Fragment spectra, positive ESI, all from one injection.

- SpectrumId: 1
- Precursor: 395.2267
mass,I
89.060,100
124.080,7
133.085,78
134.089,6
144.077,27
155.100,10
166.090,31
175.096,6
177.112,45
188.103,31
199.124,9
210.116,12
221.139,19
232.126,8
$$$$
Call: No confident match or formula. tR 3.2 min.

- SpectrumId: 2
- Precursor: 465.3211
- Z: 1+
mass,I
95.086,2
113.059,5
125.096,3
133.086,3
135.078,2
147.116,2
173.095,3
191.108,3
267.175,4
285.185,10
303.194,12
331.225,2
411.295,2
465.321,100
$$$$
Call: Ion formula C27H45O6+; adduct and structure open. Class: Steroids and steroid derivatives. tR 3.3 min.
Peak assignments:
  465.321: precursor
  331.225: C21H31O3+
  303.194: C19H27O3+
  173.095: C12H13O+
  147.116: C11H15+
  125.096: C8H13O+
  113.059: C6H9O2+
Structure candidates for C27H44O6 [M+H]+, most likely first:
  14% CC(C)(O)CCC(O)C(C)(O)C1CCC2C3=CC(=O)C4CC(O)C(O)CC4(C)C3CCC21C
  7% CC(CO)CCCC(C)(O)C1CCC2(O)C3=CC(=O)C4CC(O)C(O)CC4(C)C3CCC12C
  6% Alliogenin, CC1CCC2(OC1)OC1CC3C4CC(O)C5(O)CC(O)C(O)CC5(C)C4CCC3(C)C1C2C
  3% CC(CC(O)CC(C)(C)O)C1CCC2(O)C3=CC(=O)C4CC(O)C(O)CC4(C)C3CCC12C
  70% not listed

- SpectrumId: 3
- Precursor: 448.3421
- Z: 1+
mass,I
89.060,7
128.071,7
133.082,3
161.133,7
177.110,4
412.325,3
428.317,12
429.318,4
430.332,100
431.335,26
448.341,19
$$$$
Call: Ion formula C27H46NO4+; adduct and structure open. Class: Steroids and steroid derivatives. tR 3.7 min.
Peak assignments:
  448.341: precursor
  430.332: C27H44NO3+ (loss of H2O)
  161.133: C12H17+
  128.071: C6H10NO2+

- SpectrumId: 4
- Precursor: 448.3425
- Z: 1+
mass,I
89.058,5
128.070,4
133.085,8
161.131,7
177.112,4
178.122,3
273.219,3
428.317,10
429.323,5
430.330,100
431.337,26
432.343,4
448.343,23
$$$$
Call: Ion formula C27H46NO4+; adduct and structure open. Class: Steroids and steroid derivatives. tR 3.7 min.
Peak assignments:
  448.343: precursor
  431.337: C27H45NO3+•
  430.330: C27H44NO3+ (loss of H2O)
  161.131: C12H17+
  128.070: C6H10NO2+

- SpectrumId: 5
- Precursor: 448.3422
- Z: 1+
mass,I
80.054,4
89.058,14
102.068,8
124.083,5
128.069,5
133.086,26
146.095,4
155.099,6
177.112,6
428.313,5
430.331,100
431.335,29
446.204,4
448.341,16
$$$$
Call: Ion formula C27H46NO4+; adduct and structure open. Class: Steroids and steroid derivatives. tR 3.7 min.
Peak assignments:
  448.341: precursor
  430.331: C27H44NO3+ (loss of H2O)

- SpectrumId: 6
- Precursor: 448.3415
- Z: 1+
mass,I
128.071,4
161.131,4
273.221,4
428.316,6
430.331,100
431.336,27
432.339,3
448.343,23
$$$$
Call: Ion formula C27H46NO4+; adduct and structure open. tR 3.8 min.
Peak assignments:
  448.343: precursor
  430.331: C27H44NO3+ (loss of H2O)
  273.221: C19H29O+
  128.071: C6H10NO2+

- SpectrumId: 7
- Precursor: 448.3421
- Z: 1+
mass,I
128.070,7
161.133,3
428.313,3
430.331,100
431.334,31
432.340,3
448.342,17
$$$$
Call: Ion formula C27H46NO4+; adduct and structure open. Class: Steroids and steroid derivatives. tR 3.8 min.
Peak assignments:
  448.342: precursor
  430.331: C27H44NO3+ (loss of H2O)
  128.070: C6H10NO2+

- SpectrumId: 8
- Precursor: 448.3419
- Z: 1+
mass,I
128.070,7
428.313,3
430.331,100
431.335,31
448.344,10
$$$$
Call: Ion formula C27H46NO4+; adduct and structure open. Class: Steroids and steroid derivatives. tR 3.8 min.
Peak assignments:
  448.344: precursor
  430.331: C27H44NO3+ (loss of H2O)
  128.070: C6H10NO2+

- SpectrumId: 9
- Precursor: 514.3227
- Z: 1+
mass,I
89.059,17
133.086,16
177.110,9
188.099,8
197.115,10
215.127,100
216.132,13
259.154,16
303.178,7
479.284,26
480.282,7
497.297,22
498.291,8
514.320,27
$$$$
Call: Likely formula C23H44O11 ([M+NH4]+, ion C23H48NO11+). tR 3.8 min.
Peak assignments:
  514.320: precursor
  498.291: C22H44NO11+ (loss of CH4)
  479.284: C23H43O10+ (loss of H2O + NH3)
  259.154: C13H23O5+
  215.127: C11H19O4+
  133.086: C6H13O3+
  89.059: C4H9O2+
Structure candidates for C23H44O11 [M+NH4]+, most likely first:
  20% O=C(O)CCCCCCCC(=O)OCCOCCOCCOCCOCCOCCOCCO (in silico)
  80% not listed

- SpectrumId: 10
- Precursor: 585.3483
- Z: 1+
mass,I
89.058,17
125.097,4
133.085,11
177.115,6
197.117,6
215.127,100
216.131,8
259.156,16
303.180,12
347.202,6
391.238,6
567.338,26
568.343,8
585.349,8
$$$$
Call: Likely formula C27H52O13 ([M+H]+, ion C27H53O13+). tR 3.9 min.
Peak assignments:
  585.349: precursor
  567.338: C27H51O12+ (loss of H2O)
  303.180: C15H27O6+
  215.127: C11H19O4+
  197.117: C11H17O3+
  133.085: C6H13O3+
Structure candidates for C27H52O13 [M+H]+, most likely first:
  17% O=C(O)CCCCCCCC(=O)OCCOCCOCCOCCOCCOCCOCCOCCOCCO (in silico)
  4% O=C(CCCCCCCC(=O)OCCOCCOCCOCCOCCO)OCCOCCOCCOCCO (in silico)
  79% not listed

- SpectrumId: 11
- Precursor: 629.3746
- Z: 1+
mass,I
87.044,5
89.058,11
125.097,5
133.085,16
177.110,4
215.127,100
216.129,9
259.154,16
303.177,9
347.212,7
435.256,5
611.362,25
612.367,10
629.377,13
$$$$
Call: Likely formula C29H56O14 ([M+H]+, ion C29H57O14+). tR 3.9 min.
Peak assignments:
  629.377: precursor
  611.362: C29H55O13+ (loss of H2O)
  435.256: C21H39O9+
  259.154: C13H23O5+
  215.127: C11H19O4+
  133.085: C6H13O3+
  87.044: C4H7O2+
Structure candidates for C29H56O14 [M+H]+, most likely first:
  20% O=C(O)CCCCCCCC(=O)OCCOCCOCCOCCOCCOCCOCCOCCOCCOCCO (in silico)
  80% not listed

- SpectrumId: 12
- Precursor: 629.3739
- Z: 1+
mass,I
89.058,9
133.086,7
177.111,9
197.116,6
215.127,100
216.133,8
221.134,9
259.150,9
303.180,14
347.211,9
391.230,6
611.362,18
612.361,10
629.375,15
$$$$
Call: Likely formula C29H56O14 ([M+H]+, ion C29H57O14+). tR 3.9 min.
Peak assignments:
  629.375: precursor
  611.362: C29H55O13+ (loss of H2O)
  391.230: C19H35O8+
  303.180: C15H27O6+
  215.127: C11H19O4+
  197.116: C11H17O3+
  177.111: C8H17O4+
  133.086: C6H13O3+
Structure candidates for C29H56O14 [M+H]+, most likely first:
  20% O=C(O)CCCCCCCC(=O)OCCOCCOCCOCCOCCOCCOCCOCCOCCOCCO (in silico)
  80% not listed

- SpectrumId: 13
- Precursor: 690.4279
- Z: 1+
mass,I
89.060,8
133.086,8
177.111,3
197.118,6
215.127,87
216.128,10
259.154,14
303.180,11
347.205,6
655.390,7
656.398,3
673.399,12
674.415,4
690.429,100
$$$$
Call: Likely formula C31H60O15 ([M+NH4]+, ion C31H64NO15+). tR 4.0 min.
Peak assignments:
  690.429: precursor
  673.399: C31H61O15+ (loss of NH3)
  655.390: C31H59O14+ (loss of H2O + NH3)
  347.205: C17H31O7+
  303.180: C15H27O6+
  259.154: C13H23O5+
  215.127: C11H19O4+
  89.060: C4H9O2+
Structure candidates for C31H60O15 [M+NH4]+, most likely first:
  19% O=C(O)CCCCCCCC(=O)OCCOCCOCCOCCOCCOCCOCCOCCOCCOCCOCCO (in silico)
  81% not listed

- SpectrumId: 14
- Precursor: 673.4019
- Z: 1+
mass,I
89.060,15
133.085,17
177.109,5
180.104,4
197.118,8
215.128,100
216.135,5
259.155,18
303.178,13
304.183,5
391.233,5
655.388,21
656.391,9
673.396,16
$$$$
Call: Likely formula C31H60O15 ([M+H]+, ion C31H61O15+). tR 4.0 min.
Peak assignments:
  673.396: precursor
  655.388: C31H59O14+ (loss of H2O)
  391.233: C19H35O8+
  303.178: C15H27O6+
  259.155: C13H23O5+
  215.128: C11H19O4+
  197.118: C11H17O3+
  133.085: C6H13O3+
  89.060: C4H9O2+
Structure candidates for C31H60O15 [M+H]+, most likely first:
  22% O=C(O)CCCCCCCC(=O)OCCOCCOCCOCCOCCOCCOCCOCCOCCOCCOCCO (in silico)
  78% not listed

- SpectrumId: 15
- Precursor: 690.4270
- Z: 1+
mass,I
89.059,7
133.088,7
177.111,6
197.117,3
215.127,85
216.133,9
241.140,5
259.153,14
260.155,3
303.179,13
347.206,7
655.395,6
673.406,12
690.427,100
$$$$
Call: Likely formula C31H60O15 ([M+NH4]+, ion C31H64NO15+). tR 4.0 min.
Peak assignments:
  690.427: precursor
  347.206: C17H31O7+
  303.179: C15H27O6+
  259.153: C13H23O5+
  215.127: C11H19O4+
  177.111: C8H17O4+
  89.059: C4H9O2+
Structure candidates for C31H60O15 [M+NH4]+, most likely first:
  19% O=C(O)CCCCCCCC(=O)OCCOCCOCCOCCOCCOCCOCCOCCOCCOCCOCCO (in silico)
  81% not listed

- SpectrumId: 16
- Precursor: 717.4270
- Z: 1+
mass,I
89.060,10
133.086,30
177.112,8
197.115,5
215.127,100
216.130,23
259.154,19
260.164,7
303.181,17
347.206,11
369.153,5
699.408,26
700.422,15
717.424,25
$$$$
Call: Likely formula C33H64O16 ([M+H]+, ion C33H65O16+). tR 4.0 min.
Peak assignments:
  717.424: precursor
  369.153: C18H25O8+
  347.206: C17H31O7+
  303.181: C15H27O6+
  259.154: C13H23O5+
  215.127: C11H19O4+
  197.115: C11H17O3+
  177.112: C8H17O4+
  133.086: C6H13O3+
  89.060: C4H9O2+
Structure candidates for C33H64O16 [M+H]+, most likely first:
  21% O=C(O)CCCCCCCC(=O)OCCOCCOCCOCCOCCOCCOCCOCCOCCOCCOCCOCCO (in silico)
  79% not listed

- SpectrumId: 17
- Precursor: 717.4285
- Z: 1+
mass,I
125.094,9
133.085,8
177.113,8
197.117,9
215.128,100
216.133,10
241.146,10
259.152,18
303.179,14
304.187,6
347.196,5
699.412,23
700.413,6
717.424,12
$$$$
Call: Likely formula C33H64O16 ([M+H]+, ion C33H65O16+). tR 4.0 min.
Peak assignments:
  717.424: precursor
  699.412: C33H63O15+ (loss of H2O)
  303.179: C15H27O6+
  259.152: C13H23O5+
  215.128: C11H19O4+
  197.117: C11H17O3+
  133.085: C6H13O3+
Structure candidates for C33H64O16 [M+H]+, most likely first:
  21% O=C(O)CCCCCCCC(=O)OCCOCCOCCOCCOCCOCCOCCOCCOCCOCCOCCOCCO (in silico)
  79% not listed

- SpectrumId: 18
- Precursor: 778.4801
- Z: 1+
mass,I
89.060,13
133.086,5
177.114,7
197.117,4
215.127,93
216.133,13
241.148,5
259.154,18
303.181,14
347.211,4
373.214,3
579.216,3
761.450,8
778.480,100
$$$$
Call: Likely formula C35H68O17 ([M+NH4]+, ion C35H72NO17+). tR 4.1 min.
Peak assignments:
  778.480: precursor
  761.450: C35H69O17+ (loss of NH3)
  303.181: C15H27O6+
  259.154: C13H23O5+
  215.127: C11H19O4+
  197.117: C11H17O3+
  133.086: C6H13O3+
  89.060: C4H9O2+
Structure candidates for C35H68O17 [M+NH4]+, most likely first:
  20% O=C(O)CCCCCCCC(=O)OCCOCCOCCOCCOCCOCCOCCOCCOCCOCCOCCOCCOCCO (in silico)
  80% not listed

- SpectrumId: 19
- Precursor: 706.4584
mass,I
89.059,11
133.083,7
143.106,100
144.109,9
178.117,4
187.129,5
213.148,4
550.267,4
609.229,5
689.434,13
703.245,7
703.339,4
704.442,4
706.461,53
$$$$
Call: Unassigned. tR 4.4 min.

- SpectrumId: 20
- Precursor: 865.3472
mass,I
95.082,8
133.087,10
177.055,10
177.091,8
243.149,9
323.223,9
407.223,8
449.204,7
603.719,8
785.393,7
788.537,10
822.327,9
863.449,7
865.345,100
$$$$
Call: Unassigned. tR 4.5 min.

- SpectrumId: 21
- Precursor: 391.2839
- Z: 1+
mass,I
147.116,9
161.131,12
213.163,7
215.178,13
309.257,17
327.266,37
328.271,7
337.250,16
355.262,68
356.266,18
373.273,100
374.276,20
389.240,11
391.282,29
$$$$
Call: Level 3: C24H38O4 | [M+H]+ | 12-Ketolithocholic acid or isomer | CC(CCC(=O)O)C1CCC2C3CCC4CC(O)CCC4(C)C3CC(=O)C12C. tR 4.9 min.
Peak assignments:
  391.282: precursor
  373.273: C24H37O3+ (loss of H2O)
  355.262: C24H35O2+ (loss of 2 H2O)
  337.250: C24H33O+ (loss of 3 H2O)
  327.266: C23H35O+ (loss of CH2O2 + H2O)
  309.257: C23H33+ (loss of CH6O4)
  215.178: C16H23+
  213.163: C16H21+
  161.131: C12H17+
  147.116: C11H15+

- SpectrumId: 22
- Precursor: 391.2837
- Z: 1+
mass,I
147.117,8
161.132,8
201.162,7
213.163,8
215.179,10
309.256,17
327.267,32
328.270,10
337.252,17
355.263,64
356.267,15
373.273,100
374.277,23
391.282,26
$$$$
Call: Tentative: 12-Ketolithocholic acid (C24H38O4, [M+H]+), CC(CCC(=O)O)C1CCC2C3CCC4CC(O)CCC4(C)C3CC(=O)C12C, or a close isomer. tR 4.9 min.
Peak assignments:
  391.282: precursor
  373.273: C24H37O3+ (loss of H2O)
  355.263: C24H35O2+ (loss of 2 H2O)
  337.252: C24H33O+ (loss of 3 H2O)
  327.267: C23H35O+ (loss of CH2O2 + H2O)
  309.256: C23H33+ (loss of CH6O4)
  215.179: C16H23+
  213.163: C16H21+
  201.162: C15H21+
  161.132: C12H17+
  147.117: C11H15+

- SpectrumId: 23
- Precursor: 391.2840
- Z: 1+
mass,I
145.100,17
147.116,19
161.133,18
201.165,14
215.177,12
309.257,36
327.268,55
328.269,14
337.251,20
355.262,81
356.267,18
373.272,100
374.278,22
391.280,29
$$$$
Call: [M+H]+ of C24H38O4. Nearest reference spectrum 12-Ketolithocholic acid, CC(CCC(=O)O)C1CCC2C3CCC4CC(O)CCC4(C)C3CC(=O)C12C; the fit is partial, so an isomer is as likely. Compound class: Lipids and lipid-like molecules / Steroids and steroid derivatives. tR 4.9 min.
Peak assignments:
  391.280: precursor
  373.272: C24H37O3+ (loss of H2O)
  355.262: C24H35O2+ (loss of 2 H2O)
  337.251: C24H33O+ (loss of 3 H2O)
  327.268: C23H35O+ (loss of CH2O2 + H2O)
  309.257: C23H33+ (loss of CH6O4)
  161.133: C12H17+
  147.116: C11H15+
  145.100: C11H13+

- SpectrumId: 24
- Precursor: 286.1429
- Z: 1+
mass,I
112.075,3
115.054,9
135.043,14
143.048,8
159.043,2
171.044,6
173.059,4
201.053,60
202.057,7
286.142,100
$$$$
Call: Neutral formula C17H19NO3 ([M+H]+); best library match Piperine, SMILES O=C(C=CC=Cc1ccc2c(c1)OCO2)N1CCCCC1. tR 5.0 min.
Peak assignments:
  286.142: precursor
  201.053: C12H9O3+ (loss of C5H11N)
  173.059: C11H9O2+
  171.044: C11H7O2+
  159.043: C10H7O2+
  143.048: C10H7O+
  135.043: C8H7O2+
  115.054: C9H7+
  112.075: C6H10NO+

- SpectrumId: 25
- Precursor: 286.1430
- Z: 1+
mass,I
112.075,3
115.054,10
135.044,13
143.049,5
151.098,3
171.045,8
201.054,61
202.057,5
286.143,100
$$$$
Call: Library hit: Piperine; C17H19NO3; [M+H]+; O=C(C=CC=Cc1ccc2c(c1)OCO2)N1CCCCC1. Class: Alkaloids and derivatives. tR 5.0 min.
Peak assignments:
  286.143: precursor
  201.054: C12H9O3+ (loss of C5H11N)
  143.049: C10H7O+
  135.044: C8H7O2+
  115.054: C9H7+
  112.075: C6H10NO+

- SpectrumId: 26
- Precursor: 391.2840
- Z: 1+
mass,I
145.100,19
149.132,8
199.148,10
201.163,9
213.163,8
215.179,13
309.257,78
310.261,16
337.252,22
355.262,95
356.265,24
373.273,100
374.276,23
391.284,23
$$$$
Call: C24H38O4, seen as [M+H]+. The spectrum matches 12-Ketolithocholic acid, C1(=O)CC2C(CCC3CC(O)CCC32C)C2CCC(C(C)CCC(=O)O)C12C (MSI level 2). Class: Lipids and lipid-like molecules / Steroids and steroid derivatives. tR 5.1 min.
Peak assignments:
  391.284: precursor
  373.273: C24H37O3+ (loss of H2O)
  355.262: C24H35O2+ (loss of 2 H2O)
  337.252: C24H33O+ (loss of 3 H2O)
  309.257: C23H33+ (loss of CH6O4)
  215.179: C16H23+
  213.163: C16H21+
  201.163: C15H21+
  199.148: C15H19+
  149.132: C11H17+
  145.100: C11H13+

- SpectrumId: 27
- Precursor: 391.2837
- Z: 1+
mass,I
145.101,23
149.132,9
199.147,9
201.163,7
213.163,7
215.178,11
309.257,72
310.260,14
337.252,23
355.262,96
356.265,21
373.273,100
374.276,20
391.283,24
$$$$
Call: [M+H]+ of 12-Ketolithocholic acid (C24H38O4); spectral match. O=C(O)CCC(C)C1CCC2C3CCC4CC(O)CCC4(C)C3CC(=O)C12C. tR 5.1 min.
Peak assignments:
  391.283: precursor
  373.273: C24H37O3+ (loss of H2O)
  355.262: C24H35O2+ (loss of 2 H2O)
  337.252: C24H33O+ (loss of 3 H2O)
  309.257: C23H33+ (loss of CH6O4)
  215.178: C16H23+
  213.163: C16H21+
  201.163: C15H21+
  199.147: C15H19+
  149.132: C11H17+
  145.101: C11H13+

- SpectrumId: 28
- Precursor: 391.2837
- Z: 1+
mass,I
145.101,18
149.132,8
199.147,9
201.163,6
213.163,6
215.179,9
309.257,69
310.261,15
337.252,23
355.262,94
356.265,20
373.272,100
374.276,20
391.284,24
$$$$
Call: C24H38O4, seen as [M+H]+. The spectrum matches 12-Ketolithocholic acid, CC(CCC(=O)O)C1CCC2C3CCC4CC(O)CCC4(C)C3CC(=O)C12C (MSI level 2). Belongs to Lipids and lipid-like molecules > Steroids and steroid derivatives. tR 5.1 min.
Peak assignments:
  391.284: precursor
  373.272: C24H37O3+ (loss of H2O)
  355.262: C24H35O2+ (loss of 2 H2O)
  337.252: C24H33O+ (loss of 3 H2O)
  309.257: C23H33+ (loss of CH6O4)
  215.179: C16H23+
  213.163: C16H21+
  201.163: C15H21+
  199.147: C15H19+
  149.132: C11H17+
  145.101: C11H13+

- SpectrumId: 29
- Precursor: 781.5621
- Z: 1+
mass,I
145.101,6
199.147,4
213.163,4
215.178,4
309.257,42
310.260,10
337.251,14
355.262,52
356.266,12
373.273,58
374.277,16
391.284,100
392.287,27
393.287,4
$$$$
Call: Ion formula C48H77O8+; adduct and structure open. tR 5.1 min.
Peak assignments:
  391.284: C24H39O4+
  373.273: C24H37O3+
  355.262: C24H35O2+
  337.251: C24H33O+
  309.257: C23H33+
  145.101: C11H13+

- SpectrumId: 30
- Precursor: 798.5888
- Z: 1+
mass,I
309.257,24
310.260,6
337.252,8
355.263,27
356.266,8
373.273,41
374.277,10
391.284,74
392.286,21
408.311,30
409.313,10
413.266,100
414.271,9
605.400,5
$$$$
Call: Ion formula C48H80NO8+; adduct and structure open. This ion alone may not settle the call. tR 5.1 min.
Peak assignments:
  605.400: C35H57O8+
  413.266: C26H37O4+
  408.311: C24H42NO4+
  391.284: C24H39O4+
  373.273: C24H37O3+
  355.263: C24H35O2+
  337.252: C24H33O+
  309.257: C23H33+

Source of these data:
Organism: Homo sapiens
Instrument: maXis
Study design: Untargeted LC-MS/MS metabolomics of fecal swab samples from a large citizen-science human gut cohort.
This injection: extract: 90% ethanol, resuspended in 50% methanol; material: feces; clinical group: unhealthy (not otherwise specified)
Data set: AmericanGut3K dataset
Repository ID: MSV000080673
